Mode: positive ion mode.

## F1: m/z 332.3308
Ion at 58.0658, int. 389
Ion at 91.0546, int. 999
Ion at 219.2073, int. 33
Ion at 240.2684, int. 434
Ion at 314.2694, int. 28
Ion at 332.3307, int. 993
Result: Benzyl-dimethyl-tetradecylammonium, CCCCCCCCCCCCCC[N+](C)(C)Cc1ccccc1 or a close isomer (C23H42N, [M]+). Likely class: Benzene and substituted derivatives. Confidence 0.96. Retention time: 227 s.
Structure candidates for C23H42N [M]+, most likely first: Benzyl-dimethyl-tetradecylammonium, CCCCCCCCCCCCCC[N+](C)(C)Cc1ccccc1 0.96 | none of these 0.04
Peaks: m/z 58.0658 C3H8N+ | m/z 91.0546 C7H7+ | m/z 240.2684 C16H34N+ | m/z 332.3307 C23H42N+ (precursor)

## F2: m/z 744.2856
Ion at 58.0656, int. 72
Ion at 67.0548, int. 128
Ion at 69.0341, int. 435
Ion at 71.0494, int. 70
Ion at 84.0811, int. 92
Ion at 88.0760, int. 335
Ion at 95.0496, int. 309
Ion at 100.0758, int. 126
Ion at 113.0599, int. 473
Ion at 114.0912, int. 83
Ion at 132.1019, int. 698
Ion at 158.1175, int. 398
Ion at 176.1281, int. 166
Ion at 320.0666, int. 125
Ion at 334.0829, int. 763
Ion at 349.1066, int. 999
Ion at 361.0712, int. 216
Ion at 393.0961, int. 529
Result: Likely formula C37H45NO15 ([M+H]+, ion C37H46NO15+). Likely class: Anthracyclines. Confidence 0.94. Retention time: 228 s.
Peaks: m/z 58.0656 C3H8N+ | m/z 67.0548 C5H7+ | m/z 69.0341 C4H5O+ | m/z 71.0494 C4H7O+ | m/z 84.0811 C5H10N+ | m/z 88.0760 C4H10NO+ | m/z 95.0496 C6H7O+ | m/z 100.0758 C5H10NO+ | m/z 113.0599 C6H9O2+ | m/z 114.0912 C6H12NO+ | m/z 132.1019 C6H14NO2+ | m/z 158.1175 C8H16NO2+ | m/z 176.1281 C8H18NO3+ | m/z 349.1066 C21H17O5+ | m/z 361.0712 C21H13O6+

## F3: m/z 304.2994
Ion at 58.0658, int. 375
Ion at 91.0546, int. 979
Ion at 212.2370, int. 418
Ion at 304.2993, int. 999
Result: Benzododecinium, CCCCCCCCCCCC[N+](C)(C)Cc1ccccc1 or a close isomer (C21H38N, [M]+). Likely class: Benzene and substituted derivatives. Confidence 0.97. Retention time: 228 s.
Structure candidates for C21H38N [M]+, most likely first: Benzododecinium, CCCCCCCCCCCC[N+](C)(C)Cc1ccccc1 0.97 | none of these 0.03
Peaks: m/z 58.0658 C3H8N+ | m/z 91.0546 C7H7+ | m/z 212.2370 C14H30N+ | m/z 304.2993 C21H38N+ (precursor)

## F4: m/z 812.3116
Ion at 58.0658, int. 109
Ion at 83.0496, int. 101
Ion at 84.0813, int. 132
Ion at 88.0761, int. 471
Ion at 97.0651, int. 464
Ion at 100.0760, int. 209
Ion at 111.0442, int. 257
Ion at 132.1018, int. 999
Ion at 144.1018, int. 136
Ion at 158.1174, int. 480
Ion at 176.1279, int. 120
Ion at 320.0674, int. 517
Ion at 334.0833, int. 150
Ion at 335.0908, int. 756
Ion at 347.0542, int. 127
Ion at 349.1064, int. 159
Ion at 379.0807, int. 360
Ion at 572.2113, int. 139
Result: Likely formula C41H49NO16 ([M+H]+, ion C41H50NO16+). Likely class: Anthracyclines. Confidence 0.99. Retention time: 228 s.
Structure candidates for C41H49NO16 [M+H]+, most likely first: 1-Hydroxyauramycin B, COC(=O)C1c2cc3c(c(O)c2C(OC2CC(N(C)C)C(OC4CC5OC6CC(=O)C(C)OC6OC5C(C)O4)C(C)O2)CC1(C)O)C(=O)c1c(O)ccc(O)c1C3=O 0.43 | COC(=O)C1c2c(O)c3c(c(O)c2C(OC2CC(N(C)C)C(OC4CC5OC6CC(=O)C(C)OC6OC5C(C)O4)C(C)O2)CC1(C)O)C(=O)c1c(O)cccc1C3=O 0.05 | none of these 0.52
Peaks: m/z 58.0658 C3H8N+ | m/z 83.0496 C5H7O+ | m/z 84.0813 C5H10N+ | m/z 88.0761 C4H10NO+ | m/z 97.0651 C6H9O+ | m/z 100.0760 C5H10NO+ | m/z 111.0442 C6H7O2+ | m/z 132.1018 C6H14NO2+ | m/z 144.1018 C7H14NO2+ | m/z 158.1174 C8H16NO2+ | m/z 176.1279 C8H18NO3+ | m/z 320.0674 C19H12O5+• | m/z 334.0833 C20H14O5+• | m/z 335.0908 C20H15O5+ | m/z 349.1064 C21H17O5+ | m/z 379.0807 C21H15O7+ | m/z 572.2113 C26H36O14+•

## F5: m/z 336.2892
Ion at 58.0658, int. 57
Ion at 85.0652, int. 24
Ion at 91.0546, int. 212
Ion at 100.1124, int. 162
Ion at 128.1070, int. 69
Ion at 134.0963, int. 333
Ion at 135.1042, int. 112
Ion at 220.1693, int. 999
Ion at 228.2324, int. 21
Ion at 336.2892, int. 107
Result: Ion formula C21H38NO2+; adduct and structure open. Likely class: Benzene and substituted derivatives. Confidence 0.98. Retention time: 229 s.
Peaks: m/z 58.0658 C3H8N+ | m/z 91.0546 C7H7+ | m/z 100.1124 C6H14N+ | m/z 128.1070 C7H14NO+ | m/z 134.0963 C9H12N+ | m/z 135.1042 C9H13N+• | m/z 220.1693 C14H22NO+ | m/z 336.2892 C21H38NO2+ (precursor)

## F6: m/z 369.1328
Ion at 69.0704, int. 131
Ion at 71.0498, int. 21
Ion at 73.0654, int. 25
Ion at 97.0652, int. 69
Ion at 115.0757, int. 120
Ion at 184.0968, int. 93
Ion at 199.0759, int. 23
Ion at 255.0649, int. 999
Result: Likely formula C21H20O6 ([M+H]+, ion C21H21O6+). Likely class: Isoflavonoids. Confidence 0.98. Retention time: 229 s.
Structure candidates for C21H20O6 [M+H]+, most likely first: 6-[3-(4-hydroxyphenyl)-4-oxochromen-7-yl]oxyhexanoic acid, O=C(O)CCCCCOc1ccc2c(=O)c(-c3ccc(O)cc3)coc2c1 0.38 | none of these 0.62
Peaks: m/z 69.0704 C5H9+ | m/z 97.0652 C6H9O+ | m/z 115.0757 C6H11O2+ | m/z 255.0649 C15H11O4+

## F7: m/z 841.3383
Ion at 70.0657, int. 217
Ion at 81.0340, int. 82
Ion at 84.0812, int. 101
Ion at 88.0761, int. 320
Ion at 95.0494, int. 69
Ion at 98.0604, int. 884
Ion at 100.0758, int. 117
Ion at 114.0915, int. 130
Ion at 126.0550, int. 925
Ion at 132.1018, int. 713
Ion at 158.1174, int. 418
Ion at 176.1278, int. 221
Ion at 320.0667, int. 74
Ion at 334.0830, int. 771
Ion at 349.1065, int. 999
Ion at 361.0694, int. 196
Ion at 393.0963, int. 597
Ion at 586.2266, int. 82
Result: Likely formula C42H52N2O16 ([M+H]+, ion C42H53N2O16+). Likely class: Anthracyclines. Confidence 0.99. Retention time: 231 s.
Structure candidates for C42H52N2O16 [M+H]+, most likely first: CCC1(O)CC(OC2CC(N(C)C)C(OC3CC(O)C(OC4OC(C)C(=O)C=C4N)C(C)O3)C(C)O2)c2c(cc3c(c2O)C(=O)c2c(O)ccc(O)c2C3=O)C1C(=O)OC 0.44 | 11-Hydroxy-aclacinomycin X, CCC1(O)CC(OC2CC(N(C)C)C(OC3CC(O)C(OC4OC(C)C(=O)C=C4N)C(C)O3)C(C)O2)c2c(O)c3c(c(O)c2C1C(=O)OC)C(=O)c1cccc(O)c1C3=O 0.11 | none of these 0.45
Peaks: m/z 70.0657 C4H8N+ | m/z 81.0340 C5H5O+ | m/z 84.0812 C5H10N+ | m/z 88.0761 C4H10NO+ | m/z 95.0494 C6H7O+ | m/z 98.0604 C5H8NO+ | m/z 100.0758 C5H10NO+ | m/z 114.0915 C6H12NO+ | m/z 126.0550 C6H8NO2+ | m/z 132.1018 C6H14NO2+ | m/z 158.1174 C8H16NO2+ | m/z 176.1278 C8H18NO3+ | m/z 334.0830 C20H14O5+• | m/z 349.1065 C21H17O5+ | m/z 393.0963 C22H17O7+

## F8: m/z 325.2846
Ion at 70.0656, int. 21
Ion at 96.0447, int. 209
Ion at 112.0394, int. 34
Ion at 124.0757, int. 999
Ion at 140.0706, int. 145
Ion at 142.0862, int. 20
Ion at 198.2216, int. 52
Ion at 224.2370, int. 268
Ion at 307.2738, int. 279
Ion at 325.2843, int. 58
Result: Ion formula C19H37N2O2+; adduct and structure open. Confidence 0.98. Retention time: 231 s.
Peaks: m/z 96.0447 C5H6NO+ | m/z 124.0757 C7H10NO+ | m/z 140.0706 C7H10NO2+ | m/z 198.2216 C13H28N+ | m/z 224.2370 C15H30N+ | m/z 307.2738 C19H35N2O+ | m/z 325.2843 C19H37N2O2+ (precursor)

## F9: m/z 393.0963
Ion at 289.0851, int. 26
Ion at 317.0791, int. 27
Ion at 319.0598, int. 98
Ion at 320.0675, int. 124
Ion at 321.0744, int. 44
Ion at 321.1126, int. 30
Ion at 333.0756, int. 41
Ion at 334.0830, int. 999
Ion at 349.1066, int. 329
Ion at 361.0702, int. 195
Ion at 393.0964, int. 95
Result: Ion formula C22H17O7+; adduct and structure open. May be an in-source fragment. Confidence 0.92. Retention time: 231 s.
Peaks: m/z 319.0598 C19H11O5+ | m/z 320.0675 C19H12O5+• | m/z 333.0756 C20H13O5+ | m/z 334.0830 C20H14O5+• | m/z 349.1066 C21H17O5+ | m/z 361.0702 C21H13O6+ | m/z 393.0964 C22H17O7+ (precursor)

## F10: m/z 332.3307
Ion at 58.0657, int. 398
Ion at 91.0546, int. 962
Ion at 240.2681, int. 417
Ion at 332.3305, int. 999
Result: Benzyl-dimethyl-tetradecylammonium, CCCCCCCCCCCCCC[N+](C)(C)Cc1ccccc1 or a close isomer (C23H42N, [M]+). Likely class: Benzene and substituted derivatives. Confidence 0.97. Retention time: 233 s.
Structure candidates for C23H42N [M]+, most likely first: Benzyl-dimethyl-tetradecylammonium, CCCCCCCCCCCCCC[N+](C)(C)Cc1ccccc1 0.97 | none of these 0.03
Peaks: m/z 58.0657 C3H8N+ | m/z 91.0546 C7H7+ | m/z 240.2681 C16H34N+ | m/z 332.3305 C23H42N+ (precursor)

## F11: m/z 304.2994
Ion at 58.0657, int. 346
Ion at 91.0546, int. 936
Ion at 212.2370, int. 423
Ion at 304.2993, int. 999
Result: Benzododecinium, CCCCCCCCCCCC[N+](C)(C)Cc1ccccc1 or a close isomer (C21H38N, [M]+). Likely class: Benzene and substituted derivatives. Confidence 0.97. Retention time: 233 s.
Structure candidates for C21H38N [M]+, most likely first: Benzododecinium, CCCCCCCCCCCC[N+](C)(C)Cc1ccccc1 0.97 | none of these 0.03
Peaks: m/z 58.0657 C3H8N+ | m/z 91.0546 C7H7+ | m/z 212.2370 C14H30N+ | m/z 304.2993 C21H38N+ (precursor)

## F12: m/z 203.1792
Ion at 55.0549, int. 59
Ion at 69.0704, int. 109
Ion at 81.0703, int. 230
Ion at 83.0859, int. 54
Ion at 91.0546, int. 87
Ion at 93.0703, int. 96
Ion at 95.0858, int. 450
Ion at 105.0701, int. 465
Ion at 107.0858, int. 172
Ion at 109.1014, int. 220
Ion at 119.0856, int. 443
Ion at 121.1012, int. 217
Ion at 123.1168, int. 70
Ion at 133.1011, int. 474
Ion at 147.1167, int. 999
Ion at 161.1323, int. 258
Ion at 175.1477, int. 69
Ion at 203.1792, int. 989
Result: Ion formula C15H23+; adduct and structure open. Confidence 1.00. Retention time: 234 s.
Peaks: m/z 55.0549 C4H7+ | m/z 69.0704 C5H9+ | m/z 81.0703 C6H9+ | m/z 83.0859 C6H11+ | m/z 91.0546 C7H7+ | m/z 93.0703 C7H9+ | m/z 95.0858 C7H11+ | m/z 105.0701 C8H9+ | m/z 107.0858 C8H11+ | m/z 109.1014 C8H13+ | m/z 119.0856 C9H11+ | m/z 121.1012 C9H13+ | m/z 123.1168 C9H15+ | m/z 133.1011 C10H13+ | m/z 147.1167 C11H15+ | m/z 161.1323 C12H17+ | m/z 175.1477 C13H19+ | m/z 203.1792 C15H23+ (precursor)

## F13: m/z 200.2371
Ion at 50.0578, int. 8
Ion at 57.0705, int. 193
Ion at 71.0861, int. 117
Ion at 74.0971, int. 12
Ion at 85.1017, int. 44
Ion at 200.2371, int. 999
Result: Ion formula C13H30N+; adduct and structure open. Likely class: Organonitrogen compounds. Confidence 1.00. Retention time: 237 s.
Peaks: m/z 57.0705 C4H9+ | m/z 71.0861 C5H11+ | m/z 74.0971 C4H12N+ | m/z 85.1017 C6H13+ | m/z 200.2371 C13H30N+ (precursor)

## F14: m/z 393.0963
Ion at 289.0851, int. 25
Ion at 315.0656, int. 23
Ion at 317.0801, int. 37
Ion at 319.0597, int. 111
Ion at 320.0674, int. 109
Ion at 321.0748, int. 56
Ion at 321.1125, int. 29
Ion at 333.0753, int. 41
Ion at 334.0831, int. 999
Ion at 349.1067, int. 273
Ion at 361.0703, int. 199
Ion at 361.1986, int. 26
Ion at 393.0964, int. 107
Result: Ion formula C22H17O7+; adduct and structure open. May be an in-source fragment. Confidence 0.92. Retention time: 237 s.
Peaks: m/z 319.0597 C19H11O5+ | m/z 320.0674 C19H12O5+• | m/z 333.0753 C20H13O5+ | m/z 334.0831 C20H14O5+• | m/z 349.1067 C21H17O5+ | m/z 361.0703 C21H13O6+ | m/z 393.0964 C22H17O7+ (precursor)

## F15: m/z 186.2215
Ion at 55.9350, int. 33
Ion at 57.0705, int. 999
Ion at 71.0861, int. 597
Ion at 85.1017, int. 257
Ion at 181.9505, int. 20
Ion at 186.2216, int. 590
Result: Ion formula C12H28N+; adduct and structure open. Likely class: Organonitrogen compounds. Confidence 1.00. Retention time: 237 s.
Peaks: m/z 57.0705 C4H9+ | m/z 71.0861 C5H11+ | m/z 85.1017 C6H13+ | m/z 186.2216 C12H28N+ (precursor)

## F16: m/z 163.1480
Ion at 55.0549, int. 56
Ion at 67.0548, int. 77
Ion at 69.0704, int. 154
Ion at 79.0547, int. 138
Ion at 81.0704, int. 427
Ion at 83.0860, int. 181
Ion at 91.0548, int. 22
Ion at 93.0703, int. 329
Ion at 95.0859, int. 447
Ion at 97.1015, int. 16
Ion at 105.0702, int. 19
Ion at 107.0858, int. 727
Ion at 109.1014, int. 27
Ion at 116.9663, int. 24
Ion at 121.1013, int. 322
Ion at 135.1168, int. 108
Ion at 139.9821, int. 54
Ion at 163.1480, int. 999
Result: Ion formula C12H19+; adduct and structure open. Confidence 1.00. Retention time: 238 s.
Peaks: m/z 55.0549 C4H7+ | m/z 67.0548 C5H7+ | m/z 69.0704 C5H9+ | m/z 79.0547 C6H7+ | m/z 81.0704 C6H9+ | m/z 83.0860 C6H11+ | m/z 93.0703 C7H9+ | m/z 95.0859 C7H11+ | m/z 107.0858 C8H11+ | m/z 121.1013 C9H13+ | m/z 135.1168 C10H15+ | m/z 163.1480 C12H19+ (precursor)

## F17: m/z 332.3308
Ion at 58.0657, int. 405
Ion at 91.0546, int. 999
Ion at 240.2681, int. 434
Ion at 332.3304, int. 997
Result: Benzyl-dimethyl-tetradecylammonium, CCCCCCCCCCCCCC[N+](C)(C)Cc1ccccc1 or a close isomer (C23H42N, [M]+). Likely class: Benzene and substituted derivatives. Confidence 0.97. Retention time: 239 s.
Structure candidates for C23H42N [M]+, most likely first: Benzyl-dimethyl-tetradecylammonium, CCCCCCCCCCCCCC[N+](C)(C)Cc1ccccc1 0.97 | none of these 0.03
Peaks: m/z 58.0657 C3H8N+ | m/z 91.0546 C7H7+ | m/z 240.2681 C16H34N+ | m/z 332.3304 C23H42N+ (precursor)

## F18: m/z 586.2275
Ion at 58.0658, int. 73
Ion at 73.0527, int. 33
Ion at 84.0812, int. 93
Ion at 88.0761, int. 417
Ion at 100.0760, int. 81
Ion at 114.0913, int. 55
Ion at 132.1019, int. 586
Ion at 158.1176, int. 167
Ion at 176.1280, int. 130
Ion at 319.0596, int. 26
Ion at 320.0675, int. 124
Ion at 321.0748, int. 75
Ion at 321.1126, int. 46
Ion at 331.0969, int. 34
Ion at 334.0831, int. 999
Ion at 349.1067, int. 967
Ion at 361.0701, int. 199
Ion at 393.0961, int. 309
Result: [M+H]+, C30H35NO11, CCC1(O)CC(OC2CC(N(C)C)C(O)C(C)O2)c2c(cc3c(c2O)C(=O)c2c(O)ccc(O)c2C3=O)C1C(=O)OC, Pyrromycin [level 2]. Belongs to Phenylpropanoids and polyketides / Anthracyclines. Retention time: 239 s.
Peaks: m/z 58.0658 C3H8N+ | m/z 84.0812 C5H10N+ | m/z 88.0761 C4H10NO+ | m/z 100.0760 C5H10NO+ | m/z 114.0913 C6H12NO+ | m/z 132.1019 C6H14NO2+ | m/z 158.1176 C8H16NO2+ (piece *C1CC(N(C)C)C(O)C(C)O1) | m/z 176.1280 C8H18NO3+ (piece *OC1CC(N(C)C)C(O)C(C)O1) | m/z 320.0675 C19H12O5+• | m/z 321.1126 C20H17O4+ | m/z 331.0969 C21H15O4+ | m/z 334.0831 C20H14O5+• | m/z 349.1067 C21H17O5+

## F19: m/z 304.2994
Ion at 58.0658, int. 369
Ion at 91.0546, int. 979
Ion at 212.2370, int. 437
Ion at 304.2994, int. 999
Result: Benzododecinium, CCCCCCCCCCCC[N+](C)(C)Cc1ccccc1 or a close isomer (C21H38N, [M]+). Likely class: Benzene and substituted derivatives. Confidence 0.97. Retention time: 239 s.
Structure candidates for C21H38N [M]+, most likely first: Benzododecinium, CCCCCCCCCCCC[N+](C)(C)Cc1ccccc1 0.97 | none of these 0.03
Peaks: m/z 58.0658 C3H8N+ | m/z 91.0546 C7H7+ | m/z 212.2370 C14H30N+ | m/z 304.2994 C21H38N+ (precursor)

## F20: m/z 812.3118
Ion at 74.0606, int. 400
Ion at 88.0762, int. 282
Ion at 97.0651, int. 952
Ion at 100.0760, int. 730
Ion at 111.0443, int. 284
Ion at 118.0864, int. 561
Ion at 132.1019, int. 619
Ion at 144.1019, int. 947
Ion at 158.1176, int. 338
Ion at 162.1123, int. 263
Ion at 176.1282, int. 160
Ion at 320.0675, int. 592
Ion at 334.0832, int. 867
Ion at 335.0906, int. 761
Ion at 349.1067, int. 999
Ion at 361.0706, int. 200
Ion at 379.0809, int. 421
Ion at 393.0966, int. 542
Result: Likely formula C41H49NO16 ([M+H]+, ion C41H50NO16+). Likely class: Anthracyclines. Confidence 0.98. Retention time: 241 s.
Peaks: m/z 74.0606 C3H8NO+ | m/z 88.0762 C4H10NO+ | m/z 97.0651 C6H9O+ | m/z 100.0760 C5H10NO+ | m/z 111.0443 C6H7O2+ | m/z 118.0864 C5H12NO2+ | m/z 132.1019 C6H14NO2+ | m/z 144.1019 C7H14NO2+ | m/z 158.1176 C8H16NO2+ | m/z 162.1123 C7H16NO3+ | m/z 176.1282 C8H18NO3+ | m/z 320.0675 C19H12O5+• | m/z 334.0832 C20H14O5+• | m/z 349.1067 C21H17O5+ | m/z 361.0706 C21H13O6+ | m/z 379.0809 C21H15O7+ | m/z 393.0966 C22H17O7+

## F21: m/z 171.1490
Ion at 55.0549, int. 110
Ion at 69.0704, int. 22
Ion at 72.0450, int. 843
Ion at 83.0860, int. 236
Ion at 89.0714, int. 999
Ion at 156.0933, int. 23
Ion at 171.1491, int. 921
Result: Likely formula C9H18N2O ([M+H]+, ion C9H19N2O+). Confidence 0.91. Retention time: 241 s.
Structure candidates for C9H18N2O [M+H]+, most likely first: 3-Cyclohexyl-1,1-dimethylurea, CN(C)C(=O)NC1CCCCC1 0.28 | none of these 0.72
Peaks: m/z 55.0549 C4H7+ | m/z 72.0450 C3H6NO+ | m/z 83.0860 C6H11+ | m/z 89.0714 C3H9N2O+ | m/z 171.1491 C9H19N2O+ (precursor)

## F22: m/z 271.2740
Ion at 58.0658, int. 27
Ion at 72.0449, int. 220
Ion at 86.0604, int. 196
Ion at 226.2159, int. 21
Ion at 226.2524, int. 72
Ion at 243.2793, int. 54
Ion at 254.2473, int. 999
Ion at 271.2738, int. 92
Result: Ion formula C16H35N2O+; adduct and structure open. Confidence 0.97. Retention time: 241 s.
Peaks: m/z 72.0449 C3H6NO+ | m/z 86.0604 C4H8NO+ | m/z 226.2524 C15H32N+ | m/z 243.2793 C15H35N2+ | m/z 254.2473 C16H32NO+ | m/z 271.2738 C16H35N2O+ (precursor)

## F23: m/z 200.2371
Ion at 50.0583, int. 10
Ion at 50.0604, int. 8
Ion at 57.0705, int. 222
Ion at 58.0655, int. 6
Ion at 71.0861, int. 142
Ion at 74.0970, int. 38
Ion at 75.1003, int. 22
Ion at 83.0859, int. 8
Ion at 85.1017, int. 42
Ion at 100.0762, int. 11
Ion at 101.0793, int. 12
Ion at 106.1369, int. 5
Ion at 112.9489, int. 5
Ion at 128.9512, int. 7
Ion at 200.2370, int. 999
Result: Ion formula C13H30N+; adduct and structure open. Likely class: Organonitrogen compounds. Confidence 1.00. Retention time: 242 s.
Peaks: m/z 57.0705 C4H9+ | m/z 71.0861 C5H11+ | m/z 74.0970 C4H12N+ | m/z 85.1017 C6H13+ | m/z 200.2370 C13H30N+ (precursor)

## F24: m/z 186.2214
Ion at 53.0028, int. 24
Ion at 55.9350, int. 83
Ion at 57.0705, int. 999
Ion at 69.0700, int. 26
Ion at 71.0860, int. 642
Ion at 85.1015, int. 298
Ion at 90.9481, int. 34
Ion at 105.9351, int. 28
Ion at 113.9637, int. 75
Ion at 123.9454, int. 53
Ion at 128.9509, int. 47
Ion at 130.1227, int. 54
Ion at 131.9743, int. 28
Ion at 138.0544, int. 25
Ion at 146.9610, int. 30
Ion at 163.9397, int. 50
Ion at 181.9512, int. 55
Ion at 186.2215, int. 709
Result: Ion formula C12H28N+; adduct and structure open. Likely class: Organonitrogen compounds. Confidence 1.00. Retention time: 244 s.
Peaks: m/z 57.0705 C4H9+ | m/z 71.0860 C5H11+ | m/z 85.1015 C6H13+ | m/z 186.2215 C12H28N+ (precursor)

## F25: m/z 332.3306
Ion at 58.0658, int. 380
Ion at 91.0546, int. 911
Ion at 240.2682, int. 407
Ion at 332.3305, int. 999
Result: Benzyl-dimethyl-tetradecylammonium, CCCCCCCCCCCCCC[N+](C)(C)Cc1ccccc1 or a close isomer (C23H42N, [M]+). Confidence 0.97. Retention time: 244 s.
Structure candidates for C23H42N [M]+, most likely first: Benzyl-dimethyl-tetradecylammonium, CCCCCCCCCCCCCC[N+](C)(C)Cc1ccccc1 0.97 | none of these 0.03
Peaks: m/z 58.0658 C3H8N+ | m/z 91.0546 C7H7+ | m/z 240.2682 C16H34N+ | m/z 332.3305 C23H42N+ (precursor)

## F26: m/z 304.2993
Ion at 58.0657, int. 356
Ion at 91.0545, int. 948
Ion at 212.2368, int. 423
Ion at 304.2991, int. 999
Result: Benzododecinium, CCCCCCCCCCCC[N+](C)(C)Cc1ccccc1 or a close isomer (C21H38N, [M]+). Likely class: Benzene and substituted derivatives. Confidence 0.97. Retention time: 245 s.
Structure candidates for C21H38N [M]+, most likely first: Benzododecinium, CCCCCCCCCCCC[N+](C)(C)Cc1ccccc1 0.97 | none of these 0.03
Peaks: m/z 58.0657 C3H8N+ | m/z 91.0545 C7H7+ | m/z 212.2368 C14H30N+ | m/z 304.2991 C21H38N+ (precursor)

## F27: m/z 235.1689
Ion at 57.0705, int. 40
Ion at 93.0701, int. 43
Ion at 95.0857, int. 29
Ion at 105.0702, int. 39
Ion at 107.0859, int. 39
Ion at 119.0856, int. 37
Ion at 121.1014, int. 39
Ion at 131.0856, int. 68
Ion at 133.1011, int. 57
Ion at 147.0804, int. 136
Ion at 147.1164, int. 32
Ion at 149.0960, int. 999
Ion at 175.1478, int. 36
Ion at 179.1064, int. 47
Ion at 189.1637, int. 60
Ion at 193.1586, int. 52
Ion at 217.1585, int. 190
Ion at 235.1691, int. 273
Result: Ion formula C15H23O2+; adduct and structure open. Confidence 1.00. Retention time: 246 s.
Peaks: m/z 93.0701 C7H9+ | m/z 131.0856 C10H11+ | m/z 133.1011 C10H13+ | m/z 147.0804 C10H11O+ | m/z 149.0960 C10H13O+ | m/z 179.1064 C11H15O2+ | m/z 189.1637 C14H21+ | m/z 193.1586 C13H21O+ | m/z 217.1585 C15H21O+ | m/z 235.1691 C15H23O2+ (precursor)

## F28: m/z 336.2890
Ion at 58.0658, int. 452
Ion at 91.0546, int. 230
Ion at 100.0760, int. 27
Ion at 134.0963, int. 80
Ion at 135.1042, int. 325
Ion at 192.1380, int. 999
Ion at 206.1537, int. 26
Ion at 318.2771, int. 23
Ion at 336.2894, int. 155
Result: Ion formula C21H38NO2+; adduct and structure open. Likely class: Benzene and substituted derivatives. Confidence 0.99. Retention time: 247 s.
Peaks: m/z 58.0658 C3H8N+ | m/z 91.0546 C7H7+ | m/z 134.0963 C9H12N+ | m/z 135.1042 C9H13N+• | m/z 192.1380 C12H18NO+ | m/z 336.2894 C21H38NO2+ (precursor)

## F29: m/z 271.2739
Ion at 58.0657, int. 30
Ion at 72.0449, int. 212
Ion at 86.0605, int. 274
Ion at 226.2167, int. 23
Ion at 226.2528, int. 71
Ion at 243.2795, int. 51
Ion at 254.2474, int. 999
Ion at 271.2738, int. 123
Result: Ion formula C16H35N2O+; adduct and structure open. Confidence 0.97. Retention time: 247 s.
Peaks: m/z 72.0449 C3H6NO+ | m/z 86.0605 C4H8NO+ | m/z 226.2528 C15H32N+ | m/z 243.2795 C15H35N2+ | m/z 254.2474 C16H32NO+ | m/z 271.2738 C16H35N2O+ (precursor)

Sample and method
Species: Streptomyces sp.
MS platform: Q Exactive HF
Data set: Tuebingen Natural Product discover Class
